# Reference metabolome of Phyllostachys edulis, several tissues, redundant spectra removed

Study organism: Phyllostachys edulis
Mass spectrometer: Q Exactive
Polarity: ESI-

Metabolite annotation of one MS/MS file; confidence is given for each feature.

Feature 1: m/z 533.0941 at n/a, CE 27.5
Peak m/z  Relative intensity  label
57.035  11  C3H5O-
59.014  16  C2H3O2-
71.014  15  C3H3O2-
85.030  100  C4H5O2-
89.024  9  C3H5O3-
93.035  8  C6H5O-
109.030  23  C6H5O2-
129.020  21  C5H5O4-
135.045  31  C8H7O2-
143.050  14  C10H7O-
147.031  12  C5H7O5-
147.045  10  C9H7O2-
161.025  7  C9H5O3-
173.045  20  C7H9O5-
179.035  16  C9H7O4-
191.020  62  C6H7O7-
191.056  28  C7H11O6-
205.015  7
209.030  58  C6H9O8-
235.078  7  C16H11O2-
251.072  11  C16H11O3-
253.087  48  C16H13O3-
279.066  6  C17H11O4-
297.077  15  C17H13O5-
323.056  20  C18H11O6-
341.067  14  C18H13O7-
353.088  11  C16H17O9-
371.108  8
Annotation: Ion formula C24H21O14-; adduct and structure open. Confidence 1.00.

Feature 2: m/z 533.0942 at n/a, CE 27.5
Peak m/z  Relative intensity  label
57.035  13  C3H5O-
59.014  19  C2H3O2-
71.014  11  C3H3O2-
85.030  100  C4H5O2-
89.025  6  C3H5O3-
91.019  5
93.035  5  C6H5O-
109.030  28  C6H5O2-
128.036  5
129.020  27  C5H5O4-
135.045  7  C8H7O2-
143.051  23  C10H7O-
147.030  12  C5H7O5-
147.045  6  C9H7O2-
179.035  5  C9H7O4-
191.020  68  C6H7O7-
191.056  8  C7H11O6-
209.031  55  C6H9O8-
235.076  12  C16H11O2-
251.072  10  C16H11O3-
253.087  62  C16H13O3-
279.066  4  C17H11O4-
287.093  8  C16H15O5-
297.077  23  C17H13O5-
306.077  17
323.056  14  C18H11O6-
341.061  5
371.113  9
Annotation: Likely formula C24H22O14 ([M-H]-, ion C24H21O14-). Confidence 0.95.

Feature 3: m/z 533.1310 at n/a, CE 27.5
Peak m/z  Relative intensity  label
57.035  8  C3H5O-
59.014  12  C2H3O2-
71.014  13  C3H3O2-
85.030  86  C4H5O2-
93.035  15  C6H5O-
96.960  7
109.030  9  C6H5O2-
129.020  12  C5H5O4-
135.045  100  C8H7O2-
147.030  7  C5H7O5-
149.061  14  C9H9O2-
161.025  8  C9H5O3-
173.046  18  C7H9O5-
179.035  50  C9H7O4-
191.020  36  C6H7O7-
191.056  70  C7H11O6-
205.015  7
209.030  93  C6H9O8-
223.062  8  C11H11O5-
253.087  12  C16H13O3-
271.098  14  C16H15O4-
297.077  8  C17H13O5-
315.088  20  C17H15O6-
341.067  20  C18H13O7-
353.088  8  C16H17O9-
359.078  8  C18H15O8-
371.061  8
533.130  49  precursor
Annotation: Likely formula C25H26O13 ([M-H]-, ion C25H25O13-). Confidence 0.83.
Structure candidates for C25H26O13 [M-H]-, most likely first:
COc1cc(C(=O)OC2CC(O)(C(=O)O)CC(O)C2OC(=O)C=Cc2ccc(O)c(O)c2)cc(OC)c1O, p=0.15
COc1cc(C(=O)OC2C(O)CC(O)(C(=O)O)CC2OC(=O)C=Cc2ccc(O)c(O)c2)cc(OC)c1O, p=0.12
COc1cc(C(=O)OC2CC(O)(C(=O)O)CC(OC(=O)C=Cc3ccc(O)c(O)c3)C2O)cc(OC)c1O, p=0.04
none of these, p=0.69

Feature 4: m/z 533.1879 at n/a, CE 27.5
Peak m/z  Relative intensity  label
57.035  5  C3H5O-
59.014  24  C2H3O2-
71.014  19  C3H3O2-
85.030  45  C4H5O2-
89.025  11  C3H5O3-
101.025  9  C4H5O3-
121.030  6  C7H5O2-
129.020  5  C5H5O4-
135.045  17  C8H7O2-
147.030  6  C5H7O5-
149.025  34  C8H5O3-
164.048  31  C9H8O3-•
165.077  7  C6H13O5-
173.046  8  C7H9O5-
175.004  35
179.035  6  C9H7O4-
190.027  85  C10H6O4-•
191.019  16
191.056  12  C7H11O6-
205.051  99  C11H9O4-
206.057  6
209.030  50  C6H9O8-
221.082  7  C12H13O4-
223.061  61  C11H11O5-
253.088  5  C16H13O3-
265.072  21  C13H13O6-
371.111  6
533.190  100  precursor
Annotation: Ion formula C23H33O14-; adduct and structure open. Confidence 1.00.

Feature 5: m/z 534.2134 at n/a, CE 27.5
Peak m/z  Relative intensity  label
58.030  6  C2H4NO-
59.014  14  C2H3O2-
71.014  8  C3H3O2-
74.025  13  C2H4NO2-
85.030  20  C4H5O2-
86.025  5  C3H4NO2-
89.024  7  C3H5O3-
99.057  11  C4H7N2O-
101.025  4  C4H5O3-
109.030  4  C6H5O2-
113.025  4
128.036  31  C5H6NO3-
135.045  4
143.046  43  C5H7N2O3-
160.008  11  C5H6NO3S-
177.034  4
179.047  8  C8H7N2O3-
191.020  8  C6H7O7-
191.056  4  C7H11O6-
209.031  10  C6H9O8-
210.089  9  C9H12N3O3-
254.080  9  C10H12N3O5-
272.089  19  C10H14N3O6-
288.066  6  C10H14N3O5S-
288.096  4
306.077  100  C10H16N3O6S-
307.079  4
534.214  5  precursor
Annotation: Likely formula C22H37N3O10S ([M-H]-, ion C22H36N3O10S-). Likely class: Carboxylic acids and derivatives. Confidence 0.94.

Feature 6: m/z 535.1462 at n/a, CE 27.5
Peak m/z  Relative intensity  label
59.014  26  C2H3O2-
71.014  13  C3H3O2-
73.030  4
77.040  3
83.014  3
85.030  10  C4H5O2-
89.025  9  C3H5O3-
93.035  5  C6H5O-
95.050  15  C6H7O-
101.025  11  C4H5O3-
105.035  4
113.025  7  C5H5O3-
119.035  5  C4H7O4-
121.030  5  C7H5O2-
123.045  100  C7H7O2-
134.038  4
135.046  5  C8H7O2-
135.984  3
137.025  2
149.025  57  C8H5O3-
153.056  2
160.017  3
161.046  3
173.046  3
175.040  3
190.027  3
191.057  3
337.094  2
Annotation: Likely formula C25H28O13 ([M-H]-, ion C25H27O13-). Confidence 0.85.

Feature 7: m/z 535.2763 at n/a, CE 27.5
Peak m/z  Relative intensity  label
55.019  2
57.035  2
58.006  5
59.014  100  C2H3O2-
71.014  63  C3H3O2-
72.993  5  C2HO3-
73.030  3
83.014  3
85.030  16  C4H5O2-
87.009  4
89.025  88  C3H5O3-
95.014  4  C5H3O2-
101.025  37  C4H5O3-
113.025  27  C5H5O3-
119.035  38  C4H7O4-
121.030  1
131.035  3
143.035  6  C6H7O4-
149.046  3
161.046  7  C6H9O5-
179.056  14  C6H11O6-
191.056  1
236.033  2
251.056  2
355.213  1
373.092  4
373.222  1
535.276  47  precursor
Annotation: Ion formula C25H43O12-; adduct and structure open. Confidence 1.00.

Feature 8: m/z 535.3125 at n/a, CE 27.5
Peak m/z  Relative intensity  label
55.019  6  C3H3O-
57.035  9  C3H5O-
58.006  5
59.014  100  C2H3O2-
71.014  86  C3H3O2-
72.993  8  C2HO3-
73.030  23  C3H5O2-
83.014  9  C4H3O2-
85.030  34  C4H5O2-
87.009  6  C3H3O3-
87.045  5  C4H7O2-
89.025  69  C3H5O3-
95.014  6  C5H3O2-
99.009  6  C4H3O3-
101.025  56  C4H5O3-
113.025  37  C5H5O3-
119.035  31  C4H7O4-
143.035  6  C6H7O4-
159.031  5  C6H7O5-
161.046  23  C6H9O5-
179.056  11  C6H11O6-
215.129  5  C11H19O4-
216.137  4
363.203  76  C17H31O8-
364.207  4
373.260  33  C20H37O6-
517.305  5
535.314  89  precursor
Annotation: Ion formula C26H47O11-; adduct and structure open. Confidence 0.99.

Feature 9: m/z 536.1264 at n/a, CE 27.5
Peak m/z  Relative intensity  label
61.988  100
85.030  2
96.960  4
109.030  3
135.045  8  C8H7O2-
149.061  6  C9H9O2-
161.025  1
161.062  1
177.056  1
179.035  1
189.056  7  C11H9O3-
191.057  1
207.067  6  C11H11O4-
221.046  2
235.061  1
311.078  2
337.058  1
338.061  1
369.119  1
401.110  1
413.109  8  C18H21O11-
443.123  2
473.130  5
499.111  2
500.113  3
Annotation: The ion is best explained as C20H26NO16-.

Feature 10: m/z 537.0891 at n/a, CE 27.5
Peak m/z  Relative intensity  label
59.014  17  C2H3O2-
60.993  11  CHO3-
71.014  11  C3H3O2-
85.030  5  C4H5O2-
88.988  57  C2HO4-
89.025  10  C3H5O3-
101.024  6  C4H5O3-
113.025  4
119.035  5  C4H7O4-
121.030  3
133.030  11  C8H5O2-
135.045  4  C8H7O2-
137.025  4
151.040  3
161.025  5  C9H5O3-
163.040  4
175.040  4
284.033  10  C15H8O6-•
285.040  7  C15H9O6-
297.040  13  C16H9O6-
298.048  7
299.056  19  C16H11O6-
311.057  4
327.051  100  C17H11O7-
328.055  5
357.062  27  C18H13O8-
447.094  86  C21H19O11- (loss of C2H2O4)
448.098  6
Annotation: Ion formula C23H21O15-; adduct and structure open. Confidence 0.99.

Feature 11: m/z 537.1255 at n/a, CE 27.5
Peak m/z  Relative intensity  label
59.014  1
69.035  3  C4H5O-
81.035  1
83.014  1
95.014  3  C5H3O2-
97.030  2
107.014  2
121.029  2
123.009  10
124.017  24  C6H4O3-•
125.025  45  C6H5O3-
137.025  2
139.040  2
149.025  5  C8H5O3-
149.996  41
151.004  3
164.048  4
167.035  1
168.007  62  C7H4O5-•
169.014  5  C7H5O5-
175.004  3
190.027  8  C10H6O4-•
205.051  8  C11H9O4-
223.062  3  C11H11O5-
313.058  3  C13H13O9-
331.067  18  C13H15O10-
519.113  1
537.125  100  precursor
Annotation: Likely formula C24H26O14 ([M-H]-, ion C24H25O14-). Confidence 1.00.

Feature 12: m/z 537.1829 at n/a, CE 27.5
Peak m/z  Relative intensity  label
59.014  69  C2H3O2-
69.035  5  C4H5O-
71.014  68  C3H3O2-
73.029  10  C3H5O2-
83.014  5  C4H3O2-
85.029  15  C4H5O2-
87.009  5  C3H3O3-
89.025  100  C3H5O3-
93.034  5  C6H5O-
96.960  5
97.030  8  C5H5O2-
99.009  11  C4H3O3-
101.024  17  C4H5O3-
111.009  4  C5H3O3-
113.025  12  C5H5O3-
115.041  4  C5H7O3-
125.025  33  C6H5O3-
131.035  18  C5H7O4-
135.046  7  C8H7O2-
149.046  19  C5H9O5-
151.040  4
153.020  24  C7H5O4-
168.043  18  C8H8O4-•
173.046  6  C7H9O5-
183.067  3
191.056  21  C7H11O6-
233.067  23  C9H13O7-
293.088  69  C11H17O9-
Annotation: Likely formula C20H30O13 ([M+CH3COO]-, ion C22H33O15-). Confidence 0.97.
Structure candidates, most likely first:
Kelampayoside A, COc1cc(OC2OC(COC3OCC(O)(CO)C3O)C(O)C(O)C2O)cc(OC)c1OC as [M+CH3COO]-, p=0.13
COc1cc(COC2OC(COC3OCC(O)(CO)C3O)C(O)C(O)C2O)cc(OC)c1OC as [M+HCOO]-, p=0.03
COc1cc(OC)c(OC2OC(COC3OCC(O)(CO)C3O)C(O)C(O)C2O)c(OC)c1 as [M+CH3COO]-, p=0.03
none of these, p=0.81

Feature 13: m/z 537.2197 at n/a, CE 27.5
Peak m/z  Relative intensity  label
57.035  47  C3H5O-
58.006  3
59.014  100  C2H3O2-
71.014  38  C3H3O2-
73.030  8  C3H5O2-
83.014  3
85.030  11  C4H5O2-
87.009  3
89.025  47  C3H5O3-
99.045  46  C5H7O2-
101.025  32  C4H5O3-
113.025  16  C5H5O3-
119.035  11  C4H7O4-
125.025  26  C6H5O3-
131.035  8  C5H7O4-
143.035  5  C6H7O4-
149.046  14  C5H9O5-
153.991  3
161.046  5  C6H9O5-
169.014  7  C7H5O5-
179.056  8  C6H11O6-
191.056  4
261.135  3
363.203  11  C17H31O8-
375.276  5
393.177  41  C17H29O10-
435.189  7  C19H31O11-
537.223  5  precursor
Annotation: Ion formula C23H37O14-; adduct and structure open. Confidence 0.99.

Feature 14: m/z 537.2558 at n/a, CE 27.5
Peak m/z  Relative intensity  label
55.019  9  C3H3O-
59.014  100  C2H3O2-
61.988  16
71.014  98  C3H3O2-
73.030  28  C3H5O2-
83.014  17  C4H3O2-
85.030  48  C4H5O2-
87.009  15  C3H3O3-
89.024  38  C3H5O3-
93.035  14  C6H5O-
95.014  9  C5H3O2-
96.960  58
99.009  16  C4H3O3-
101.025  79  C4H5O3-
113.025  45  C5H5O3-
119.035  14  C4H7O4-
121.030  11  C7H5O2-
125.025  10  C6H5O3-
137.024  17  C7H5O3-
161.046  40  C6H9O5-
173.046  9  C7H9O5-
213.150  26  C12H21O3-
315.182  19  C16H27O6-
341.110  17  C12H21O11-
449.276  9  C22H41O9- (loss of C2O4)
477.235  100  C22H37O11- (loss of C2H4O2)
477.309  15
478.238  9
Annotation: Ion formula C24H41O13-; adduct and structure open. Confidence 1.00.

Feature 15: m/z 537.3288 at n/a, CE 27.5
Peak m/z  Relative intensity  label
57.035  14  C3H5O-
59.014  93  C2H3O2-
61.988  8
71.014  84  C3H3O2-
72.993  6  C2HO3-
73.030  20  C3H5O2-
75.009  7  C2H3O3-
83.014  10  C4H3O2-
85.030  37  C4H5O2-
87.009  7  C3H3O3-
88.988  15  C2HO4-
89.025  55  C3H5O3-
95.014  6  C5H3O2-
99.009  7  C4H3O3-
101.025  58  C4H5O3-
113.025  32  C5H5O3-
119.035  19  C4H7O4-
161.046  24  C6H9O5-
169.014  7  C7H5O5-
179.056  7  C6H11O6-
203.129  10  C10H19O4-
217.144  7  C11H21O4-
300.029  6
363.203  100  C17H31O8-
364.206  7
375.275  25  C20H39O6-
447.094  10
537.329  81  precursor
Annotation: Ion formula C26H49O11-; adduct and structure open. Confidence 1.00.

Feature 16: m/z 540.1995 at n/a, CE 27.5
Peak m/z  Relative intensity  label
59.014  6  C2H3O2-
61.988  6
71.014  5  C3H3O2-
89.025  3
107.038  8
116.051  7  C8H6N-
120.997  10
122.061  41  C7H8NO-
123.033  4
124.041  4  C6H6NO2-
132.046  6  C8H6NO-
135.046  4
138.056  17  C7H8NO2-
152.072  100  C8H10NO2-
160.041  24  C9H6NO2-
164.072  6  C9H10NO2-
190.051  16  C10H8NO3-
191.056  3
192.067  68  C10H10NO3-
325.119  22  C18H17N2O4-
355.130  11  C19H19N2O5-
357.146  62  C19H21N2O5-
446.172  3
464.183  14  C25H26N3O6- (loss of C2H4O3)
490.163  4
508.173  26  C26H26N3O8- (loss of CH4O)
522.193  4
540.200  14  precursor
Annotation: Likely formula C27H31N3O9 ([M-H]-, ion C27H30N3O9-). Confidence 0.93.

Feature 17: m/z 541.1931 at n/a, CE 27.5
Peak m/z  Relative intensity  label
57.035  100  C3H5O-
58.038  1
59.014  23  C2H3O2-
61.988  2
71.014  5  C3H3O2-
73.030  2
81.035  3
85.030  2
89.025  2
99.045  83  C5H7O2-
100.049  1
101.025  16  C4H5O3-
113.025  3
119.035  1
125.025  28  C6H5O3-
135.045  9  C8H7O2-
143.035  1
161.046  1
163.040  62  C9H7O3-
164.044  2
178.064  59  C10H10O3-•
179.067  1
193.087  76  C11H13O3-
194.090  2
Annotation: Ion formula C25H33O13-; adduct and structure open. Confidence 1.00.

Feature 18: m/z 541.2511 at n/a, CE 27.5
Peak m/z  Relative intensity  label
59.014  68  C2H3O2-
61.988  44
71.014  66  C3H3O2-
73.029  14  C3H5O2-
83.014  8  C4H3O2-
85.030  24  C4H5O2-
87.009  8  C3H3O3-
89.025  63  C3H5O3-
93.035  7  C6H5O-
96.960  15
99.009  7  C4H3O3-
101.025  42  C4H5O3-
111.009  7  C5H3O3-
113.025  19  C5H5O3-
119.035  15  C4H7O4-
125.025  13  C6H5O3-
131.035  15  C5H7O4-
135.045  10  C8H7O2-
149.046  28  C5H9O5-
161.046  12  C6H9O5-
165.055  8  C9H9O3-
173.046  9  C7H9O5-
187.134  9  C10H19O3-
191.056  19  C7H11O6-
293.064  11
349.187  55  C16H29O8-
481.229  100  C21H37O12- (loss of C2H4O2)
482.232  8
Annotation: Ion formula C23H41O14-; adduct and structure open. Confidence 1.00.

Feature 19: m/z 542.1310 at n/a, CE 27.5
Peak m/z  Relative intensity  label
59.014  4
61.988  5
71.014  5  C3H3O2-
78.959  2
85.030  9  C4H5O2-
93.035  8  C6H5O-
96.960  19
101.024  3
109.029  2
111.045  3
127.040  2
135.045  17  C8H7O2-
137.024  4
144.046  100  C9H6NO-
145.049  3
146.082  2
161.024  3
173.046  28  C7H9O5-
179.035  18  C9H7O4-
181.051  2
188.035  45  C10H6NO3-
191.056  65  C7H11O6-
192.060  2
195.067  2
301.072  2
331.119  3
332.123  4
353.088  27  C16H17O9-
Annotation: Ion formula C26H24NO12-; adduct and structure open. Confidence 0.99.

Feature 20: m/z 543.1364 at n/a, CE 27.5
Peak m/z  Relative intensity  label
59.014  2
68.998  5  C3HO2-
71.014  3
73.030  3
83.014  2
85.030  8  C4H5O2-
87.009  4  C3H3O3-
99.009  7  C4H3O3-
101.025  2
111.009  3
113.025  9  C5H5O3-
113.996  17  C4H2O4-•
115.004  9  C4H3O4-
121.030  2
127.004  4  C5H3O4-
129.020  3
149.024  15  C8H5O3-
157.014  6  C6H5O5-
164.048  12  C9H8O3-•
169.015  2
174.017  22  C6H6O6-•
175.025  3
223.061  11  C11H11O5-
277.057  38  C10H13O9-
337.078  98  C12H17O11-
338.081  5
483.117  4
543.136  100  precursor
Annotation: Likely formula C23H28O15 ([M-H]-, ion C23H27O15-). Confidence 0.99.

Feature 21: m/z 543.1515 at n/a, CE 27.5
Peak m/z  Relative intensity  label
59.014  30  C2H3O2-
61.988  12
71.014  13  C3H3O2-
73.030  7
85.030  5  C4H5O2-
89.025  3
93.035  11  C6H5O-
101.025  9
111.045  4  C6H7O2-
113.025  7
117.035  9  C8H5O-
133.030  3  C8H5O2-
134.038  100  C8H6O2-•
137.025  6  C7H5O3-
149.061  10  C9H9O2-
155.035  6  C7H7O4-
160.017  13
161.046  3
173.046  38  C7H9O5-
175.040  10  C10H7O3-
178.028  3
191.056  6  C7H11O6-
193.051  94  C10H9O4-
194.054  3
298.048  3
349.093  38  C17H17O8-
367.104  33  C17H19O9-
446.086  4
Annotation: Tentative: 4,5-Diferuloylquinic acid (C27H28O12, [M-H]-), COc1cc(C=CC(=O)OC2CC(O)(C(=O)O)CC(O)C2OC(=O)C=Cc2ccc(O)c(OC)c2)ccc1O, or a close isomer.

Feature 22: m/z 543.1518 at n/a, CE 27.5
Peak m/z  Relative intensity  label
59.014  32  C2H3O2- acetate or sugar cross-ring ion
61.988  16
67.019  3  C4H3O-
71.014  12  C3H3O2-
73.030  2
85.030  4  C4H5O2-
89.025  4
93.035  47  C6H5O-
96.960  2
101.025  5
111.045  6  C6H7O2-
113.025  8
117.035  5  C8H5O-
134.038  57  C8H6O2-•
137.025  33  C7H5O3-
149.061  6  C9H9O2-
155.035  11  C7H7O4-
160.017  7
161.046  2
173.046  100  C7H9O5-
175.040  6  C10H7O3-
178.027  2
191.056  4  C7H11O6- quinate
193.051  48  C10H9O4-
349.093  15  C17H17O8-
367.103  36  C17H19O9-
483.298  3
543.145  2
Annotation: 4,5-Diferuloylquinic acid, C27H28O12, [M-H]-, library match (level 2). SMILES COc1cc(C=CC(=O)OC2CC(O)(C(=O)O)CC(O)C2OC(=O)C=Cc2ccc(O)c(OC)c2)ccc1O
